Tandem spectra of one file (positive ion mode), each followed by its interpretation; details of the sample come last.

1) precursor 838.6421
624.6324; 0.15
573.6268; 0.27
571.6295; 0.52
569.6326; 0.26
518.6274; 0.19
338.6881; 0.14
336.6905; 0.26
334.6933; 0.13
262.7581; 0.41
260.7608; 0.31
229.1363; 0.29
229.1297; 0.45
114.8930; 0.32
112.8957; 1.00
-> Unassigned. CE 30.

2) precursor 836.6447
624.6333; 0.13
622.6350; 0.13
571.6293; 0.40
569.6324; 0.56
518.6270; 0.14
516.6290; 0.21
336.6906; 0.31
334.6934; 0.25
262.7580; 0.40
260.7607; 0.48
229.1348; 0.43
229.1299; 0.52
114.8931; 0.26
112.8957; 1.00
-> Unknown. CE 30.

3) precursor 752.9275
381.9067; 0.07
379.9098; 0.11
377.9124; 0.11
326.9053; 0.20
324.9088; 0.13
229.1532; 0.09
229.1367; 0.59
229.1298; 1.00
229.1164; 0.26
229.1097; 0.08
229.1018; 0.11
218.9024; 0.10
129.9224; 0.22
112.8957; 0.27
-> Not annotated. CE 30.
